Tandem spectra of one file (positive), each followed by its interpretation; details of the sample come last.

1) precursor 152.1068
dominant (50-100%): 107.0853 [C8H11+] 124.1118 [C8H14N+] 152.1066 [C9H14NO+ (precursor)]
intermediate (15-50%): 96.0806 [C6H10N+] 110.0598 [C6H8NO+]
minor (0-15%): 79.0541 [C6H7+] 93.0697 [C7H9+] 95.0728 109.0884 111.0438 111.0801 [C7H11O+] 125.0594 125.1153 135.0803 [C9H11O+]
-> Composition C9H14NO+; not identified further. (p = 1.00). RT 167 s.

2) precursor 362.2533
dominant (50-100%): 326.2322 [C18H32NO4+] 344.2428 [C18H34NO5+]
intermediate (15-50%): 135.0439 [C8H7O2+] 244.0850 284.2215 [C16H30NO3+] 308.2215 [C18H30NO3+] 321.1302 362.2542 [C18H36NO6+ (precursor)]
minor (0-15%): 133.0647 [C9H9O+] 161.0959 [C11H13O+] 298.2370 [C17H32NO3+] 327.2354 345.1664 345.2461
-> C18H36NO6+; most likely C18H35NO6 as [M+H]+. No structure assigned. (p = 0.76). RT 202 s.
Structure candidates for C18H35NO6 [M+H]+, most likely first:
Broussonetine E, O=C(CCCO)CCCCCCCCC(O)C1NC(CO)C(O)C1O: 0.11
Broussonetine F, O=C(CCCCO)CCCCCCCC(O)C1NC(CO)C(O)C1O: 0.10
CCCCCCCCCCCC(=O)NC1C(O)OC(CO)C(O)C1O: 0.05
other: 0.74

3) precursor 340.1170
dominant (50-100%): 340.1169 [C19H18NO5+ (precursor)]
intermediate (15-50%): 282.0754 [C16H12NO4+] 322.1064 [C19H16NO4+]
minor (0-15%): 150.0910 [C9H12NO+] 161.0594 [C10H9O2+] 205.0856 [C12H13O3+] 234.0906 [C16H12NO+] 236.0700 [C15H10NO2+] 254.0806 [C15H12NO3+] 262.0854 [C17H12NO2+] 264.0647 [C16H10NO3+] 280.0958 [C17H14NO3+] 283.0785 323.1096
-> C19H18NO5+; most likely C19H17NO5 as [M+H]+. No structure assigned. (p = 0.85). RT 184 s.

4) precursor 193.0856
dominant (50-100%): 133.0645 [C9H9O+] 161.0593 [C10H9O2+]
intermediate (15-50%): 151.0750 [C9H11O2+]
minor (0-15%): 105.0697 [C8H9+] 107.0489 [C7H7O+] 121.0645 [C8H9O+] 133.1007 134.0679 135.0801 147.1166 162.0630 163.0750 [C10H11O2+] 175.1114 193.0857 [C11H13O3+ (precursor)]
-> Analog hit: Vanylglycol | COc1cc(C(O)CO)ccc1O | [M+H-H2O]+ | delta +26.0157 | +C2H2. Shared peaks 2, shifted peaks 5. Ion formula C11H13O3+. The formula is firmer than the structure. RT 196 s.

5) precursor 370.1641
dominant (50-100%): 120.0806 [C8H10N+] 133.0646 [C9H9O+] 166.0860 [C9H12NO2+]
minor (0-15%): 121.0840 135.0439 [C8H7O2+] 149.0595 [C9H9O2+] 159.0802 [C11H11O+] 167.0897 187.0751 [C12H11O2+] 205.0856 [C12H13O3+] 265.0857 [C17H13O3+] 266.0889 338.1954 370.1632 [C21H24NO5+ (precursor)]
-> C21H24NO5+; most likely C21H23NO5 as [M+H]+. No structure assigned. Likely class: Carboxylic acids and derivatives. (p = 0.97). RT 204 s.

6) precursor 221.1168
dominant (50-100%): 135.0437 [C8H7O2+]
intermediate (15-50%): 57.0336 [C3H5O+] 133.0645 [C9H9O+]
minor (0-15%): 136.0471 145.0644 [C10H9O+] 147.0801 [C10H11O+] 161.0592 [C10H9O2+] 175.0750 [C11H11O2+] 175.1108 [C12H15O+] 176.0700 185.0594 185.0956 [C13H13O+] 203.0697 203.1060 [C13H15O2+]
-> Level 3: related to the [M+H-H2O]+ ion of Knemolic acid B, O=C(O)c1c(O)cccc1CCCCCCc1ccc2c(c1)OCO2, with -C7H4O (-104.0262 Da). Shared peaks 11, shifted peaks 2. That gives C13H17O3+. The link is tentative. RT 183 s.

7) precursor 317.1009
dominant (50-100%): 121.0282 [C7H5O2+] 233.0440 [C12H9O5+] 317.1014 [C17H17O6+ (precursor)]
intermediate (15-50%): 69.0334 [C4H5O+] 147.0438 [C9H7O2+] 153.0544 [C8H9O3+] 171.0648 [C8H11O4+] 179.0335 [C9H7O4+] 189.0543 [C11H9O3+] 231.0648 [C13H11O4+] 257.0805 [C15H13O4+] 299.0906 [C17H15O5+]
minor (0-15%): 111.0439 [C6H7O2+] 188.0733
-> C17H17O6+ fits the precursor and fragments; [M+H]+ of C17H16O6. Structure not assigned. RT 174 s.

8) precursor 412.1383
dominant (50-100%): 216.0651 [C12H10NO3+] 352.1170 [C20H18NO5+]
intermediate (15-50%): 200.0703 [C12H10NO2+] 218.0807 [C12H12NO3+] 263.0934 [C17H13NO2+•] 334.1066 [C20H16NO4+] 412.1357 [C22H22NO7+ (precursor)]
minor (0-15%): 174.0545 [C10H8NO2+] 217.0685 264.1003 304.0960 [C19H14NO3+] 306.1118 [C19H16NO3+] 353.1215 394.1260
-> C22H22NO7+; most likely C22H21NO7 as [M+H]+. No structure assigned. (p = 0.91). RT 190 s.

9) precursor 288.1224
dominant (50-100%): 110.0598 [C6H8NO+] 149.0594 [C9H9O2+]
intermediate (15-50%): 122.0598 [C7H8NO+] 179.0699 [C10H11O3+]
minor (0-15%): 111.0631 113.0594 [C6H9O2+] 133.0645 [C9H9O+] 150.0632 152.0702 [C8H10NO2+] 170.0597 247.0934 253.0854 [C16H13O3+] 270.1118 [C16H16NO3+] 288.1227 [C16H18NO4+ (precursor)]
-> Composition C16H18NO4+; not identified further. (p = 1.00). RT 174 s.

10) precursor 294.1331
dominant (50-100%): 135.0438 [C8H7O2+]
intermediate (15-50%): 72.0807 [C4H10N+] 118.0860 [C5H12NO2+] 248.1275 [C14H18NO3+]
minor (0-15%): 133.0646 136.0471 149.0594 [C9H9O2+] 294.1335 [C15H20NO5+ (precursor)]
-> C15H20NO5+; most likely C15H19NO5 as [M+H]+. No structure assigned. Likely class: Carboxylic acids and derivatives. (p = 0.97). RT 199 s.
Structure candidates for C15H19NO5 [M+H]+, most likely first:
CC(C)C(NC(=O)CCc1ccc2c(c1)OCO2)C(=O)O: 0.45
other: 0.55

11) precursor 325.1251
dominant (50-100%): 183.0624 [C7H12NaO4+] 325.1248 [C14H22NaO7+ (precursor)]
intermediate (15-50%): 281.1353 [C13H22NaO5+] 307.1140 [C14H20NaO6+]
minor (0-15%): 85.0646 86.0962 139.0363 [C5H8NaO3+] 165.0519 [C7H10NaO3+] 184.0658 191.0676 [C9H12NaO3+] 245.1144 263.1249 [C13H20NaO4+] 282.1393 308.1180
-> C14H22NaO7+; most likely C14H22O7 as [M+Na]+. No structure assigned. (p = 0.99). RT 201 s.

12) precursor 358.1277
dominant (50-100%): 135.0438 [C8H7O2+]
intermediate (15-50%): 136.0754 [C8H10NO+] 182.0809 [C9H12NO3+]
minor (0-15%): 133.0646 136.0473 149.0594 [C9H9O2+] 165.0543 [C9H9O3+] 219.0986 312.1223 [C18H18NO4+] 358.1294 [C19H20NO6+ (precursor)]
-> C19H20NO6+; most likely C19H19NO6 as [M+H]+. No structure assigned. Likely class: Carboxylic acids and derivatives. (p = 0.97). RT 194 s.
Structure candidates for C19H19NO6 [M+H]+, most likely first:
O=C(CCc1ccc2c(c1)OCO2)NC(Cc1ccc(O)cc1)C(=O)O (in silico): 0.10
other: 0.90

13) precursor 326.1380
dominant (50-100%): 280.1325 [C18H18NO2+]
intermediate (15-50%): 120.0805 [C8H10N+] 132.0806 [C9H10N+]
minor (0-15%): 91.0540 [C7H7+] 105.0697 [C8H9+] 109.0646 [C7H9O+] 133.0645 [C9H9O+] 145.0645 [C10H9O+] 171.0801 [C12H11O+] 251.1065 [C17H15O2+] 281.1358 290.1166 [C19H16NO2+] 308.1269 [C19H18NO3+] 326.1377 [C19H20NO4+ (precursor)]
-> C19H20NO4+; most likely C19H19NO4 as [M+H]+. No structure assigned. (p = 0.83). RT 228 s.

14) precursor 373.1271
dominant (50-100%): 313.1063 [C18H17O5+]
intermediate (15-50%): 149.0594 [C9H9O2+] 165.0543 [C9H9O3+] 179.0699 [C10H11O3+] 253.0854 [C16H13O3+] 295.0957 [C18H15O4+]
minor (0-15%): 135.0438 [C8H7O2+] 147.0438 [C9H7O2+] 161.0593 [C10H9O2+] 228.1225 235.0751 [C16H11O2+] 267.1010 [C17H15O3+] 277.0853 [C18H13O3+] 314.1096
-> Tentative composition C20H21O7+. (p = 0.77). RT 210 s.

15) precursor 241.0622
dominant (50-100%): 169.0047 [C8H6ClO2+]
intermediate (15-50%): 167.0255 [C9H8ClO+]
minor (0-15%): 132.0568 143.0489 159.0802 [C11H11O+] 160.0880 170.0080 179.0254 [C10H8ClO+] 195.0568 [C11H12ClO+] 205.0411 [C12H10ClO+] 223.0515 [C12H12ClO2+] 241.0625 [C12H14ClO3+ (precursor)]
-> Composition C12H14ClO3+; not identified further. (p = 0.99). RT 197 s.

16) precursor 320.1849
dominant (50-100%): 140.0703 [C7H10NO2+] 320.1848 [C18H26NO4+ (precursor)]
intermediate (15-50%): 231.0647 303.0492
minor (0-15%): 122.0597 128.0703 [C6H10NO2+] 141.0739 161.0957 [C11H13O+] 257.0442 259.0594 267.1377 285.1471 302.1744 [C18H24NO3+] 303.1552
-> Composition C18H26NO4+; not identified further. (p = 0.99). RT 218 s.

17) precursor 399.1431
dominant (50-100%): 249.0905 [C17H13O2+] 321.1113 [C20H17O4+] 339.1219 [C20H19O5+]
intermediate (15-50%): 133.0645 [C9H9O+] 231.0802 [C17H11O+] 234.1231 303.1009 [C20H15O3+]
minor (0-15%): 165.0544 [C9H9O3+] 247.0750 [C17H11O2+] 250.0936 251.0699 [C16H11O3+] 261.0910 [C18H13O2+] 275.1057 [C19H15O2+] 322.1145
-> C22H23O7+; most likely C22H22O7 as [M+H]+. No structure assigned. (p = 0.91). RT 218 s.

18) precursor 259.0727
dominant (50-100%): 169.0047 [C8H6ClO2+]
intermediate (15-50%): 167.0255 [C9H8ClO+] 195.0568 [C11H12ClO+]
minor (0-15%): 132.0567 143.0489 [C10H7O+] 149.0595 159.0801 160.0879 170.0079 179.0254 [C10H8ClO+] 205.0410 [C12H10ClO+] 223.0511 [C12H12ClO2+] 241.0629 [C12H14ClO3+] 243.0643
-> C12H16ClO4+; most likely C12H15ClO4 as [M+H]+. No structure assigned. (p = 0.97). RT 197 s.
Structure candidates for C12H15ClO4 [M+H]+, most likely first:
CC(O)C(O)CC1OCc2c1ccc(Cl)c2O (in silico): 0.13
other: 0.87

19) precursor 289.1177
dominant (50-100%): 170.0597 [C11H8NO+] 216.1015 [C13H14NO2+] 272.0912 [C15H14NO4+]
intermediate (15-50%): 255.0646
minor (0-15%): 74.0236 [C2H4NO2+] 171.0630 217.1047 227.0700 [C14H11O3+] 230.1283 247.0936 248.1393 271.0585 272.1356 289.1218
-> Composition C15H17N2O4+; not identified further. (p = 0.96). RT 192 s.

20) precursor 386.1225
dominant (50-100%): 271.0596 [C15H11O5+] 325.1062 [C19H17O5+] 386.1225 [C20H20NO7+ (precursor)]
intermediate (15-50%): 297.0753 [C17H13O5+] 340.1171 [C19H18NO5+] 342.1328 [C19H20NO5+]
minor (0-15%): 56.0497 [C3H6N+] 211.1438 272.0635 283.0597 [C16H11O5+] 307.0957 [C19H15O4+] 324.1229 [C19H18NO4+] 326.1096 341.1219
-> C20H20NO7+; most likely C20H19NO7 as [M+H]+. No structure assigned. (p = 0.84). RT 225 s.

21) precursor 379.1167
dominant (50-100%): 291.1009 [C19H15O3+] 319.0956 [C20H15O4+]
intermediate (15-50%): 301.0852 [C20H13O3+] 315.1008 [C21H15O3+] 361.1061 [C22H17O5+]
minor (0-15%): 161.0593 [C10H9O2+] 287.1057 [C20H15O2+] 290.0930 [C19H14O3+•] 292.1042 302.0913 320.0989 343.0956 [C22H15O4+] 362.1092 379.1168 [C22H19O6+ (precursor)]
-> Composition C22H19O6+; not identified further. (p = 1.00). RT 203 s.

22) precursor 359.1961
dominant (50-100%): 342.1690 [C20H24NO4+]
intermediate (15-50%): 144.0805 [C10H10N+] 180.0804 [C13H10N+] 286.1795 [C18H24NO2+] 324.1585 [C20H22NO3+] 359.1951 [C20H27N2O4+ (precursor)]
minor (0-15%): 188.0702 [C11H10NO2+] 196.0752 [C13H10NO+] 258.1694 282.1483 [C18H20NO2+] 299.0366 305.0988 317.1162 343.1723
-> C20H27N2O4+; most likely C20H26N2O4 as [M+H]+. No structure assigned. (p = 0.85). RT 226 s.
Structure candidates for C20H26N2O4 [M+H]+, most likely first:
O=C(O)CCCCCCCC1NC(C(=O)O)Cc2c1[nH]c1ccccc21 (in silico): 0.17
other: 0.83

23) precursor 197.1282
dominant (50-100%): 152.1066 [C9H14NO+] 197.1280 [C10H17N2O2+ (precursor)]
intermediate (15-50%): 169.1331 [C9H17N2O+]
minor (0-15%): 124.1118 [C8H14N+] 125.0231 137.0594 [C8H9O2+] 140.0577 [C6H8N2O2+•] 141.0658 142.0496 153.0907 [C9H13O2+] 153.1100 153.1382 [C9H17N2+] 180.1015 [C10H14NO2+] 181.0857
-> Composition C10H17N2O2+; not identified further. (p = 1.00). RT 165 s.

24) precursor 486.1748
dominant (50-100%): 306.1118 [C19H16NO3+]
intermediate (15-50%): 187.0751 [C12H11O2+] 324.1223 [C19H18NO4+]
minor (0-15%): 69.0335 85.0283 [C4H5O2+] 97.0283 127.0388 188.0789 307.1151 318.1118 [C20H16NO3+] 348.1222 [C21H18NO4+] 366.1336 384.1221 450.1539
-> C25H28NO9+; most likely C25H27NO9 as [M+H]+. No structure assigned. (p = 0.98). RT 226 s.

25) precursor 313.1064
dominant (50-100%): 253.0853 [C16H13O3+] 313.1062 [C18H17O5+ (precursor)]
intermediate (15-50%): 147.0437 [C9H7O2+] 149.0594 [C9H9O2+] 225.0904 [C15H13O2+] 235.0748 [C16H11O2+] 267.1012 [C17H15O3+] 295.0952 [C18H15O4+]
minor (0-15%): 135.0438 [C8H7O2+] 179.0701 [C10H11O3+] 223.0749 [C15H11O2+] 249.0906 [C17H13O2+] 254.0887 277.0850 [C18H13O3+]
-> Composition C18H17O5+; not identified further. (p = 0.99). RT 210 s.

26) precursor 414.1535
dominant (50-100%): 319.0958 [C20H15O4+]
intermediate (15-50%): 291.1011 [C19H15O3+] 361.1063 [C22H17O5+] 379.1169 [C22H19O6+]
minor (0-15%): 135.0439 [C8H7O2+] 161.0595 [C10H9O2+] 292.1032 301.0853 [C20H13O3+] 315.1011 [C21H15O3+] 320.0993 343.0960 [C22H15O4+] 353.0982 362.1107 380.1203
-> C22H24NO7+; most likely C22H20O7 as [M+NH4]+. No structure assigned. (p = 0.99). RT 203 s.

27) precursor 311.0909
dominant (50-100%): 237.0905 [C16H13O2+] 247.0748 [C17H11O2+] 265.0854 [C17H13O3+] 311.0901 [C18H15O5+ (precursor)]
intermediate (15-50%): 209.0958 [C15H13O+] 219.0802 [C16H11O+] 275.0688 [C18H11O3+] 293.0793 [C18H13O4+]
minor (0-15%): 133.0646 [C9H9O+] 147.0438 [C9H7O2+] 223.0749 [C15H11O2+] 238.0939 249.0905 [C17H13O2+] 251.0692 [C16H11O3+]
-> Composition C18H15O5+; not identified further. (p = 1.00). RT 215 s.

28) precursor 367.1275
dominant (50-100%): 246.0909 [C17H12NO+] 307.1072 [C18H15N2O3+]
intermediate (15-50%): 264.1014 [C17H14NO2+] 308.0861 336.0858 [C19H14NO5+] 349.0673 367.1306 [C20H19N2O5+ (precursor)]
minor (0-15%): 173.0707 [C10H9N2O+] 218.0960 [C16H12N+] 234.0908 [C16H12NO+] 247.0939 262.0855 [C17H12NO2+] 322.1060 [C19H16NO4+] 349.1193
-> C20H19N2O5+; most likely C20H18N2O5 as [M+H]+. No structure assigned. (p = 0.93). RT 187 s.

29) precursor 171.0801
dominant (50-100%): 143.0852 [C11H11+] 171.0800 [C12H11O+ (precursor)]
minor (0-15%): 67.0541 72.0443 83.0854 89.0707 107.0853 109.1010 125.0595 125.0958 128.0617 [C10H8+•] 144.0886
-> Composition C12H11O+; not identified further. (p = 0.96). RT 164 s.

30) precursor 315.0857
dominant (50-100%): 297.0750 [C17H13O5+]
intermediate (15-50%): 253.0854 [C16H13O3+] 255.0646 [C15H11O4+] 315.0868 [C17H15O6+ (precursor)]
minor (0-15%): 217.0467 225.0904 227.0698 [C14H11O3+] 237.0542 251.0697 [C16H11O3+] 254.0886 256.0679 269.0803 [C16H13O4+] 298.0785
-> C17H15O6+; most likely C17H14O6 as [M+H]+. No structure assigned. (p = 0.91). RT 207 s.

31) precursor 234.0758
dominant (50-100%): 188.0702 [C11H10NO2+] 216.0650 [C12H10NO3+]
intermediate (15-50%): 206.0444 [C10H8NO4+]
minor (0-15%): 162.0545 [C9H8NO2+] 188.0345 [C10H6NO3+] 189.0738 191.0697 217.0681 234.0747 [C12H12NO4+ (precursor)]
-> C12H12NO4+; most likely C12H11NO4 as [M+H]+. No structure assigned. (p = 0.97). RT 193 s.

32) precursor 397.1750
dominant (50-100%): 173.0707 [C10H9N2O+] 246.0909 [C17H12NO+] 248.1065 [C17H14NO+]
intermediate (15-50%): 193.0493 [C10H9O4+] 218.0963 [C16H12N+] 247.0970 260.1065 [C18H14NO+] 264.1014 [C17H14NO2+] 316.1323 [C21H18NO2+] 334.1430 [C21H20NO3+]
minor (0-15%): 147.0437 [C9H7O2+] 199.0751 [C13H11O2+] 262.0846 272.1065 [C19H14NO+]
-> C22H25N2O5+; most likely C22H24N2O5 as [M+H]+. No structure assigned. (p = 0.94). RT 192 s.

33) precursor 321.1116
dominant (50-100%): 275.1061 [C19H15O2+] 303.1007 [C20H15O3+]
intermediate (15-50%): 260.0826 [C18H12O2+•] 321.1120 [C20H17O4+ (precursor)]
minor (0-15%): 163.0386 181.0492 249.0907 [C17H13O2+] 261.0890 276.1093 277.0854 [C18H13O3+] 279.0419 285.0906 [C20H13O2+] 288.0775 304.1039
-> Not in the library, but it fragments like Tetrangomycin (CC1(O)CC(=O)c2c(ccc3c2C(=O)c2cccc(O)c2C3=O)C1) offset by -1.9793 = +CH2 -O. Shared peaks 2, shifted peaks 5. Formula C20H16O4, [M+H]+. The scaffold is a hypothesis. RT 196 s.

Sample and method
Organism: Alternaria
MS platform: Q Exactive
Run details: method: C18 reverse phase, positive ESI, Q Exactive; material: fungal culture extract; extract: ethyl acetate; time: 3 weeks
Dataset: Chemical and Genetic Fungal Diversity
MassIVE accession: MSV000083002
